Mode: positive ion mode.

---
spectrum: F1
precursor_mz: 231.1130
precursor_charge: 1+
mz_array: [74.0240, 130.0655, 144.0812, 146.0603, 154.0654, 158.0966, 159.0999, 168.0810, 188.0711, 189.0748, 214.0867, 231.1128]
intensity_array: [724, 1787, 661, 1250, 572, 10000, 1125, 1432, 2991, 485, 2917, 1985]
label: ["C2H4NO2+ (loss of C11H11N)", "C9H8N+ indolylmethyl (quinolinium)", "C10H10N+ (loss of C3H5NO2)", "C9H8NO+ (loss of C4H7NO)", "C11H8N+ (loss of C2H7NO2)", "C11H12N+ (loss of C2H3NO2)", null, "C12H10N+ (loss of CH5NO2)", "C11H10NO2+ (loss of C2H5N)", null, "C13H12NO2+ (loss of NH3)", "precursor"]
Annotation: C13H14N2O2, seen as [M+H]+. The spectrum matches Tetrahydroharman-3-carboxylic acid, CC1NC(C(=O)O)Cc2c1[nH]c1ccccc21 (MSI level 2). Compound class: Alkaloids and derivatives > Harmala alkaloids. Observed at 137 s.

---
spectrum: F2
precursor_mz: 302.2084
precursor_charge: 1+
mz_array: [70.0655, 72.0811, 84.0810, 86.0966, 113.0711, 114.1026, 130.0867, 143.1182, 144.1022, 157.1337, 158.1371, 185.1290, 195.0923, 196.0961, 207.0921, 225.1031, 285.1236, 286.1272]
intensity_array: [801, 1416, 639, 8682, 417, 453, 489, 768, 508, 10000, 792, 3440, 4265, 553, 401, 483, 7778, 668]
label: ["C4H8N+", "C4H10N+", "C5H10N+", "C5H12N+", "C5H9N2O+ (loss of C9H19NO3)", "C5H12N3+ (loss of C9H16O4)", "C6H12NO2+ (loss of C8H16N2O2)", "C7H15N2O+ (loss of C7H13NO3)", "C7H14NO2+ (loss of C7H14N2O2)", "C8H17N2O+ (loss of C6H11NO3)", null, "C9H17N2O2+ (loss of C5H11NO2)", null, null, null, null, null, null]
Annotation: Likely formula C14H27N3O4 ([M+H]+, ion C14H28N3O4+). (p = 0.94). Observed at 130 s.

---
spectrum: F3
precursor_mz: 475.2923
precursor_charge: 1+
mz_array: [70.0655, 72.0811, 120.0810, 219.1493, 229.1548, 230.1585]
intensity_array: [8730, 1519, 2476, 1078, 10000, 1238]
label: ["C4H8N+", "C4H10N+", "C8H10N+", "C13H19N2O+", "C11H21N2O3+", null]
Annotation: The ion is C25H39N4O5+. Likely class: Polypeptides. (p = 1.00). Observed at 183 s.

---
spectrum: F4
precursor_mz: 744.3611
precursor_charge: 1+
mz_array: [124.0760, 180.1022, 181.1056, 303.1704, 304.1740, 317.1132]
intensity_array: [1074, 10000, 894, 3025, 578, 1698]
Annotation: Not annotated. Observed at 210 s.

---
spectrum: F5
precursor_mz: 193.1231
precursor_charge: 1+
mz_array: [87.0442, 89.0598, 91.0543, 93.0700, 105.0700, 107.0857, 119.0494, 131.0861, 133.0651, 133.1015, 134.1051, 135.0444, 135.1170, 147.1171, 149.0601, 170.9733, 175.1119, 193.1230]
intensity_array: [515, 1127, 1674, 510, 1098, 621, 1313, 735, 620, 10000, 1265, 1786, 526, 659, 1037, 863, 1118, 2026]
label: ["C4H7O2+ (loss of C8H10)", null, "C7H7+ (loss of C5H10O2)", "C7H9+ (loss of C5H8O2)", "C8H9+ (loss of C4H8O2)", "C8H11+ (loss of C4H6O2)", "C8H7O+ (loss of C4H10O)", "C10H11+ (loss of C2H6O2)", "C9H9O+ (loss of C3H8O)", "C10H13+ (loss of C2H4O2)", null, "C8H7O2+ (loss of C4H10)", "C10H15+ (loss of C2H2O2)", "C11H15+ (loss of CH2O2)", "C9H9O2+ (loss of C3H8)", null, "C12H15O+ (loss of H2O)", "precursor"]
Annotation: The ion is C12H17O2+. (p = 1.00). Observed at 159 s.
Ranked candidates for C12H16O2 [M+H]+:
- CC(=O)OC1CC2CC1C1CC=CC21 0.21
- C=C(C)C1C=CC2(C)OC(=O)CC2C1 0.06
- none of these 0.73

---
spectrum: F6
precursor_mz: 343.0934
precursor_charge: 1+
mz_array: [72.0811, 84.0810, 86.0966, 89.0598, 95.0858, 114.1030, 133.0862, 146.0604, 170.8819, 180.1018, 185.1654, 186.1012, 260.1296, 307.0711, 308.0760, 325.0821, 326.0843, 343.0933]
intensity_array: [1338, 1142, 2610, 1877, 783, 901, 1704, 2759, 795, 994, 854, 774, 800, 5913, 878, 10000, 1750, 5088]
label: [null, null, null, null, null, null, null, "C9H8NO+ (loss of C8H7NO5)", null, null, null, null, null, "C17H11N2O4+ (loss of 2 H2O)", null, "C17H13N2O5+ (loss of H2O)", null, "precursor"]
Annotation: The ion is C17H15N2O6+. (p = 0.95). Observed at 172 s.

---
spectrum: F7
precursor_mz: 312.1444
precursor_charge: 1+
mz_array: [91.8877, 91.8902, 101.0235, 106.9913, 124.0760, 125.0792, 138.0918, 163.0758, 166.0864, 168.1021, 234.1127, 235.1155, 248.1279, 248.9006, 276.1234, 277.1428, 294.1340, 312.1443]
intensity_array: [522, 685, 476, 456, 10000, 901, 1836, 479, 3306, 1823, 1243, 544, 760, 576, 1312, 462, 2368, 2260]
label: [null, null, "C4H5O3+", null, "C7H10NO+ (loss of C8H12O5)", null, "C8H12NO+ (loss of C7H10O5)", "C10H11O2+ (loss of C5H11NO4)", "C9H12NO2+ (loss of C6H10O4)", "C9H14NO2+ (loss of C6H8O4)", "C13H16NO3+ (loss of C2H6O3)", null, "C14H18NO3+ (loss of CH2O2 + H2O)", null, "C15H18NO4+ (loss of 2 H2O)", null, "C15H20NO5+ (loss of H2O)", "precursor"]
Annotation: Likely formula C15H21NO6 ([M+H]+, ion C15H22NO6+). (p = 0.74). Observed at 179 s.

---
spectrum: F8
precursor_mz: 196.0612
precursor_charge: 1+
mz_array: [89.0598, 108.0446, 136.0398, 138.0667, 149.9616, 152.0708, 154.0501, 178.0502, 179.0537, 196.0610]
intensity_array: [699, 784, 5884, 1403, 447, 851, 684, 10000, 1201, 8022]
label: [null, "C6H6NO+ (loss of C3H4O3)", "C7H6NO2+ (loss of C2H4O2)", null, null, "C8H10NO2+ (loss of CO2)", "C7H8NO3+ (loss of C2H2O)", "C9H8NO3+ (loss of H2O)", null, "precursor"]
Annotation: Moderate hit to N-Acetyl Mesalazine, CC(=O)Nc1ccc(O)c(C(=O)O)c1; C9H9NO4 as [M+H]+. The formula is firmer than the structure. Compound class: Benzene and substituted derivatives. Observed at 127 s.

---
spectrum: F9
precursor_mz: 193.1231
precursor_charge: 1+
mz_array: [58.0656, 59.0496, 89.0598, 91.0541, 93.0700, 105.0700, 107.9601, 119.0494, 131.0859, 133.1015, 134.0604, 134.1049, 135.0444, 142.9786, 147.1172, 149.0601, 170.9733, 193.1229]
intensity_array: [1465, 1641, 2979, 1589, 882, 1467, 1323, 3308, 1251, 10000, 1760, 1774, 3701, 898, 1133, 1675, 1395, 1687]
label: [null, "C3H7O+ (loss of C9H10O)", null, "C7H7+ (loss of C5H10O2)", "C7H9+ (loss of C5H8O2)", "C8H9+ (loss of C4H8O2)", null, "C8H7O+ (loss of C4H10O)", "C10H11+ (loss of C2H6O2)", "C10H13+ (loss of C2H4O2)", null, null, "C8H7O2+ (loss of C4H10)", null, "C11H15+ (loss of CH2O2)", "C9H9O2+ (loss of C3H8)", null, "precursor"]
Annotation: The ion is C12H17O2+. (p = 0.98). Observed at 139 s.
Ranked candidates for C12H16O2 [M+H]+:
- Dimethylbenzylcarbinyl acetate, CC(=O)OC(C)(C)Cc1ccccc1 0.25
- none of these 0.75

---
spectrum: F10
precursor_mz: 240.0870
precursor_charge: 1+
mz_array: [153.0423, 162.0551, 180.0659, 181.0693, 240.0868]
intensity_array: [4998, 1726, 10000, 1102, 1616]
label: ["C7H7NO3+•", "C9H8NO2+ (loss of C2H6O3)", "C9H10NO3+ (loss of C2H4O2)", null, "precursor"]
Annotation: Likely formula C11H13NO5 ([M+H]+, ion C11H14NO5+). Likely class: Carboxylic acids and derivatives. (p = 1.00). Observed at 159 s.
Ranked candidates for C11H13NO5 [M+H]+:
- COC(=O)C(C)Nc1cc(C(=O)O)ccc1O (in silico) 0.20
- none of these 0.80

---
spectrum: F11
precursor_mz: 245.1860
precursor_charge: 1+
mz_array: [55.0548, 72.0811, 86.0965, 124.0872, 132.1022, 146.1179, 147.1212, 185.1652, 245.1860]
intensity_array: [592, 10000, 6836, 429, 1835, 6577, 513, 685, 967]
label: ["C4H7+ (loss of C8H18N2O3)", "C4H10N+ (loss of C8H15NO3)", "C5H12N+ (loss of C7H13NO3)", null, "C6H14NO2+ (loss of C6H11NO)", "C7H16NO2+ (loss of C5H9NO)", null, "C10H21N2O+ (loss of C2H4O2)", "precursor"]
Annotation: Likely formula C12H24N2O3 ([M+H]+, ion C12H25N2O3+). Likely class: Carboxylic acids and derivatives. (p = 1.00). Observed at 152 s.

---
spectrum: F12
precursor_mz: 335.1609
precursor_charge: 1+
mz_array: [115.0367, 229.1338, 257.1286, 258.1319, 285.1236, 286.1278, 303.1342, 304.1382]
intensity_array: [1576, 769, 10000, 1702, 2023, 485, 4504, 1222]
label: [null, "C14H17N2O+ (loss of C3H6O4)", "C15H17N2O2+ (loss of C2H6O3)", null, "C16H17N2O3+ (loss of CH6O2)", null, "C16H19N2O4+ (loss of CH4O)", null]
Annotation: Likely formula C17H22N2O5 ([M+H]+, ion C17H23N2O5+). (p = 0.96). Observed at 194 s.

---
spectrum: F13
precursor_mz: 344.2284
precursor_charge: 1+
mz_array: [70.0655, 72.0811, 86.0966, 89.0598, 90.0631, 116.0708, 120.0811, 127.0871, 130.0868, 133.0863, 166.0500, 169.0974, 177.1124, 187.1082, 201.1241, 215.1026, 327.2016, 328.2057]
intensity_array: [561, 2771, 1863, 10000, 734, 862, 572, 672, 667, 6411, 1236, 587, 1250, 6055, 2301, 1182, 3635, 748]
label: [null, null, null, "C4H9O2+", null, null, null, null, null, "C6H13O3+", null, null, "C8H17O4+ (loss of C6H17NO4)", null, null, null, "C14H31O8+ (loss of NH3)", null]
Annotation: The ion is C14H34NO8+. Likely class: Organooxygen compounds. (p = 1.00). Observed at 134 s.

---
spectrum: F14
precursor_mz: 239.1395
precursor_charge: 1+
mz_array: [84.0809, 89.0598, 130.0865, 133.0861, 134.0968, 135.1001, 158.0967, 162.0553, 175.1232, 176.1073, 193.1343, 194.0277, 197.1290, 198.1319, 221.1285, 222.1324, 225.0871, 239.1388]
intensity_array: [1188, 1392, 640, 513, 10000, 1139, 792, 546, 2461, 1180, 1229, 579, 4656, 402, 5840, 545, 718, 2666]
label: ["C5H10N+ (loss of C7H9NO3)", null, "C6H12NO2+ (loss of C6H7NO)", null, "C9H12N+ (loss of C3H7NO3)", null, "C11H12N+ (loss of CH7NO3)", "C9H8NO2+ (loss of C3H11NO)", "C11H15N2+ (loss of CH2O2 + H2O)", "C11H14NO+ (loss of CH5NO2)", "C11H17N2O+ (loss of CH2O2)", null, "C10H17N2O2+ (loss of C2H2O)", null, "C12H17N2O2+ (loss of H2O)", null, null, "precursor"]
Annotation: Likely formula C12H18N2O3 ([M+H]+, ion C12H19N2O3+). Likely class: Carboxylic acids and derivatives. (p = 0.95). Observed at 136 s.
Ranked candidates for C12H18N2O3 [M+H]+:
- CC(=O)NC(CCCCn1cccc1)C(=O)O (in silico) 0.13
- CC(=O)c1cccn1CCCCC(N)C(=O)O (in silico) 0.06
- none of these 0.81

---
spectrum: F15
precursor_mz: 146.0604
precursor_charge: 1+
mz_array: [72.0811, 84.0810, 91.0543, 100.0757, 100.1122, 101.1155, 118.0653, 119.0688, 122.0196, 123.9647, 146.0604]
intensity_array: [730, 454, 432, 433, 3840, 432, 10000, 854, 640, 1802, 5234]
label: [null, null, "C7H7+ (loss of C2HNO)", null, null, null, "C8H8N+ (loss of CO)", null, null, null, "precursor"]
Annotation: The ion is C9H8NO+. Likely class: Indoles and derivatives. (p = 1.00). Observed at 173 s.

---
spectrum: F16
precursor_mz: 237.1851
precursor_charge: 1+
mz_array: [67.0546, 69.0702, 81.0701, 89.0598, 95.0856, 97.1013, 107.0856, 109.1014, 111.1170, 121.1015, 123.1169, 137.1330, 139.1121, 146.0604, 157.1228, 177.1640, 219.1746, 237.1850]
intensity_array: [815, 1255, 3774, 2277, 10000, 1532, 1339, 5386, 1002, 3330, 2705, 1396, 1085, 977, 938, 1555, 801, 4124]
label: ["C5H7+ (loss of C10H18O2)", "C5H9+ (loss of C10H16O2)", "C6H9+ (loss of C9H16O2)", null, "C7H11+ (loss of C8H14O2)", "C7H13+ (loss of C8H12O2)", "C8H11+ (loss of C7H14O2)", "C8H13+ (loss of C7H12O2)", "C8H15+ (loss of C7H10O2)", "C9H13+ (loss of C6H12O2)", "C9H15+ (loss of C6H10O2)", "C10H17+ (loss of C5H8O2)", "C9H15O+ (loss of C6H10O)", null, "C9H17O2+ (loss of C6H8)", "C13H21+ (loss of C2H4O2)", "C15H23O+ (loss of H2O)", "precursor"]
Annotation: Likely formula C15H24O2 ([M+H]+, ion C15H25O2+). (p = 0.85). Observed at 190 s.

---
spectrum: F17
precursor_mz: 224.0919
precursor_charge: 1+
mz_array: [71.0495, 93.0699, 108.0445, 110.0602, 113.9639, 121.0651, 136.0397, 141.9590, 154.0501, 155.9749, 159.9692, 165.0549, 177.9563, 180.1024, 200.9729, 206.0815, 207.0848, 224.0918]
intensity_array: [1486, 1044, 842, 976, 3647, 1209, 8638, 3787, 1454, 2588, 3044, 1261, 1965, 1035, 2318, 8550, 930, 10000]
label: ["C4H7O+ (loss of C7H7NO3)", "C7H9+ (loss of C4H5NO4)", "C6H6NO+ (loss of C5H8O3)", "C6H8NO+ (loss of C5H6O3)", null, "C8H9O+ (loss of C3H5NO3)", "C7H6NO2+ (loss of C4H8O2)", null, "C7H8NO3+ (loss of C4H6O)", null, null, "C9H9O3+ (loss of C2H5NO)", null, "C10H14NO2+ (loss of CO2)", null, "C11H12NO3+ (loss of H2O)", null, "precursor"]
Annotation: Likely formula C11H13NO4 ([M+H]+, ion C11H14NO4+). Likely class: Benzene and substituted derivatives. (p = 0.99). Observed at 177 s.
Ranked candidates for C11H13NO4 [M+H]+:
- 5-(butanoylamino)-2-hydroxybenzoic acid, CCCC(=O)Nc1ccc(O)c(C(=O)O)c1 0.47
- 2-hydroxy-5-(2-methylpropanoylamino)benzoic acid, CC(C)C(=O)Nc1ccc(O)c(C(=O)O)c1 0.06
- none of these 0.47

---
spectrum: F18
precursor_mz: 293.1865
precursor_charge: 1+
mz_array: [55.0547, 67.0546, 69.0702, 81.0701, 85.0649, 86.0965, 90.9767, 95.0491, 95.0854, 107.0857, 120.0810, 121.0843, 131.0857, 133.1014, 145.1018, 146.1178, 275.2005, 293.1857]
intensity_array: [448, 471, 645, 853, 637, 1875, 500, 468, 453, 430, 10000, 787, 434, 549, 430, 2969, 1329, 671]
label: ["C4H7+", "C5H7+", "C5H9+", "C6H9+", "C5H9O+", "C5H12N+", null, "C6H7O+ (loss of C10H18N2O2)", "C7H11+ (loss of C9H14N2O3)", "C8H11+ (loss of C8H14N2O3)", "C8H10N+ (loss of C8H15NO3)", null, "C10H11+ (loss of C6H14N2O3)", "C10H13+ (loss of C6H12N2O3)", "C11H13+ (loss of C5H12N2O3)", "C7H16NO2+ (loss of C9H9NO)", null, "precursor"]
Annotation: Likely formula C16H24N2O3 ([M+H]+, ion C16H25N2O3+). Likely class: Carboxylic acids and derivatives. (p = 0.95). Observed at 184 s.
Ranked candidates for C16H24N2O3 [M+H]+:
- COC(=O)C(CC(C)C)NC(=O)C(N)Cc1ccccc1 0.20
- none of these 0.80

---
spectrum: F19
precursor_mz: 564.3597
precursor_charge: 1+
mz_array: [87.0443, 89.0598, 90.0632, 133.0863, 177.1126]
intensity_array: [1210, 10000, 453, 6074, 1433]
label: ["C4H7O2+", "C4H9O2+", null, "C6H13O3+", "C8H17O4+"]
Annotation: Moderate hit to dodecaethylene glycol, OCCOCCOCCOCCOCCOCCOCCOCCOCCOCCOCCOCCO; C24H50O13 as [M+NH4]+. The formula is firmer than the structure. Belongs to Organooxygen compounds. Observed at 164 s.

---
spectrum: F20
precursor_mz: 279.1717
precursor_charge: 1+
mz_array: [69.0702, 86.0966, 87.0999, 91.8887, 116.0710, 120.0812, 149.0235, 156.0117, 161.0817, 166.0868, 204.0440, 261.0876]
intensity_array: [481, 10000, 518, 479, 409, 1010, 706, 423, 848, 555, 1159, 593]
label: ["C5H9+", "C5H12N+ (loss of C10H11NO3)", null, null, "C5H10NO2+ (loss of C10H13NO)", "C8H10N+ (loss of C7H13NO3)", "C8H5O3+ (loss of C7H18N2)", null, null, "C9H12NO2+ (loss of C6H11NO)", null, null]
Annotation: Likely formula C15H22N2O3 ([M+H]+, ion C15H23N2O3+). Likely class: Carboxylic acids and derivatives. (p = 0.94). Observed at 148 s.
Ranked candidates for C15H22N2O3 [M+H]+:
- H-Ile-Phe, CCC(C)C(N)C(=O)NC(Cc1ccccc1)C(=O)O 0.16
- H-Leu-Phe-OH, CC(C)CC(N)C(=O)NC(Cc1ccccc1)C(=O)O 0.12
- none of these 0.72

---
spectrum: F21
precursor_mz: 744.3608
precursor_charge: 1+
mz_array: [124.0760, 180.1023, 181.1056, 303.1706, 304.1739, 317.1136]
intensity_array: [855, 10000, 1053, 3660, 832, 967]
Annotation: Unknown. Observed at 199 s.

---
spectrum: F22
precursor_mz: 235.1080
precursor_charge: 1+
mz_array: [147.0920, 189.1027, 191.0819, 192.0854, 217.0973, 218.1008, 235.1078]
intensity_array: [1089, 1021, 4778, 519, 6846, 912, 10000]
label: ["C9H11N2+ (loss of C3H4O3)", "C11H13N2O+ (loss of CH2O2)", "C10H11N2O2+ (loss of C2H4O)", null, "C12H13N2O2+ (loss of H2O)", null, "precursor"]
Annotation: The ion is C12H15N2O3+. (p = 1.00). Observed at 165 s.

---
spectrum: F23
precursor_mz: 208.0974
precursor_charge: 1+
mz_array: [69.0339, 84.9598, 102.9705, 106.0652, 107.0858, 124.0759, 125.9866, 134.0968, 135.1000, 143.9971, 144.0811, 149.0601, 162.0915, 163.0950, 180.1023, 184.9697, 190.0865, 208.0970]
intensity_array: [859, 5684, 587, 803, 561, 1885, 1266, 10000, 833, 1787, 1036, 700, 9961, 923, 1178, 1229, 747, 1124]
label: ["C4H5O+ (loss of C7H9NO2)", null, null, "C7H8N+ (loss of C4H6O3)", "C8H11+ (loss of C3H3NO3)", "C7H10NO+ (loss of C4H4O2)", null, "C9H12N+ (loss of C2H2O3)", null, null, "C10H10N+ (loss of CH2O2 + H2O)", "C9H9O2+ (loss of C2H5NO)", "C10H12NO+ (loss of CH2O2)", null, "C10H14NO2+ (loss of CO)", null, "C11H12NO2+ (loss of H2O)", "precursor"]
Annotation: The ion is C11H14NO3+. (p = 0.99). Observed at 171 s.

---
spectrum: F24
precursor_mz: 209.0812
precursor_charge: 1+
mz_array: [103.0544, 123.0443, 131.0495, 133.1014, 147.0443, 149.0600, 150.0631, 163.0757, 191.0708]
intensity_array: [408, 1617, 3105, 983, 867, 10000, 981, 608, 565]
label: ["C8H7+ (loss of C3H6O4)", "C7H7O2+ (loss of C4H6O2)", "C9H7O+ (loss of C2H6O3)", null, "C9H7O2+ (loss of C2H6O2)", "C9H9O2+ (loss of C2H4O2)", null, "C10H11O2+ (loss of CH2O2)", "C11H11O3+ (loss of H2O)"]
Annotation: The ion is C11H13O4+. (p = 1.00). Observed at 146 s.

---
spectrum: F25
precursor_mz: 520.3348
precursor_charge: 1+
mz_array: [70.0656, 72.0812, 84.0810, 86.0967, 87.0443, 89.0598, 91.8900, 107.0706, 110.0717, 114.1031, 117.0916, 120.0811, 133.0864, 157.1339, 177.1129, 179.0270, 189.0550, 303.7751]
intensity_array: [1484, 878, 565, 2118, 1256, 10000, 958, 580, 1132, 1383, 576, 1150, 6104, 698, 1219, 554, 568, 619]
label: [null, null, null, null, "C4H7O2+", "C4H9O2+", null, "C4H11O3+", null, null, "C6H13O2+", null, "C6H13O3+", null, "C8H17O4+", null, "C11H9O3+", null]
Annotation: The ion is C22H50NO12+. Likely class: Organooxygen compounds. (p = 0.98). Observed at 161 s.

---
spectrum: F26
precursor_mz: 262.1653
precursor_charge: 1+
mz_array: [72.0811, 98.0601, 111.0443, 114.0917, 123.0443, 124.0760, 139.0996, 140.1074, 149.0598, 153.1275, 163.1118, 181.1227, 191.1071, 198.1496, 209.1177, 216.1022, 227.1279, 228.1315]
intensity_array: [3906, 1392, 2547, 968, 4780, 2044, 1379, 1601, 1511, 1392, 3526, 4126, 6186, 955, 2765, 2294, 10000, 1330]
label: [null, null, "C6H7O2+ (loss of C6H17NO3)", null, "C7H7O2+ (loss of C5H17NO3)", null, null, null, "C9H9O2+ (loss of C3H15NO3)", "C10H17O+ (loss of C2H7NO4)", "C11H15O+ (loss of CH9NO4)", "C11H17O2+ (loss of CH7NO3)", "C12H15O2+ (loss of H9NO3)", "C11H20NO2+ (loss of CH2O2 + H2O)", "C12H17O3+ (loss of 2 H2O + NH3)", null, "C12H19O4+ (loss of H2O + NH3)", null]
Annotation: The ion is C12H24NO5+. (p = 1.00). Observed at 195 s.

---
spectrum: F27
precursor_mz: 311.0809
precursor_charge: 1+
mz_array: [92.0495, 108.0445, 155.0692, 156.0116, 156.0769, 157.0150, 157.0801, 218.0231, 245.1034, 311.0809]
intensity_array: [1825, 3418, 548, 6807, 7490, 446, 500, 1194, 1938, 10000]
label: ["C6H6N+", "C6H6NO+", null, "C6H6NO2S+ (loss of C6H9N3O2)", "C6H10N3O2+ (loss of C6H5NO2S)", null, null, "C6H8N3O4S+ (loss of C6H7N)", "C12H13N4O2+ (loss of H2O2S)", "precursor"]
Annotation: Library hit: Sulfadimethoxine; C12H14N4O4S; [M+H]+; O=S(=O)(Nc1cc(OC)nc(OC)n1)c1ccc(N)cc1. The isomer Sulfadoxine (COc1ncnc(NS(=O)(=O)c2ccc(N)cc2)c1OC) fits about as well. Class: Benzene and substituted derivatives. Observed at 202 s.

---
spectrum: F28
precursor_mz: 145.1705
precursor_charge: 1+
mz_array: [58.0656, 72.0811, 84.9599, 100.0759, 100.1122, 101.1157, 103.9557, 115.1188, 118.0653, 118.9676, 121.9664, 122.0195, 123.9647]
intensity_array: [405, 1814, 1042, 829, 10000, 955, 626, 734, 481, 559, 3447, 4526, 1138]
label: ["C3H8N+ (loss of C5H13N)", "C4H10N+ (loss of C4H11N)", null, null, "C6H14N+ (loss of C2H7N)", null, null, null, null, null, null, null, null]
Annotation: Likely formula C8H20N2 ([M+H]+, ion C8H21N2+). Likely class: Organonitrogen compounds. (p = 0.93). Observed at 140 s.

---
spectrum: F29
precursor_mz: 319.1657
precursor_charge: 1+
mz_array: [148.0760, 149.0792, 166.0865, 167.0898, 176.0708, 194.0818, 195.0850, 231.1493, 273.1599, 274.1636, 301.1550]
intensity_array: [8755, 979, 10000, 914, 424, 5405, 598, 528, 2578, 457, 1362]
label: ["C9H10NO+ (loss of C8H13NO3)", null, "C9H12NO2+ (loss of C8H11NO2)", null, "C10H10NO2+ (loss of C7H13NO2)", "C10H12NO3+ (loss of C7H11NO)", null, "C14H19N2O+ (loss of C3H4O3)", "C16H21N2O2+ (loss of CH2O2)", null, "C17H21N2O3+ (loss of H2O)"]
Annotation: The ion is C17H23N2O4+. (p = 1.00). Observed at 192 s.

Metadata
Organism: Homo sapiens
MS platform: Q Exactive
Preparation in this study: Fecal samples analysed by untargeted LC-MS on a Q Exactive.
Clinical group: inflammatory bowel disease
Material: feces
Project: IBD Stool Samples Metabolomics
Tags: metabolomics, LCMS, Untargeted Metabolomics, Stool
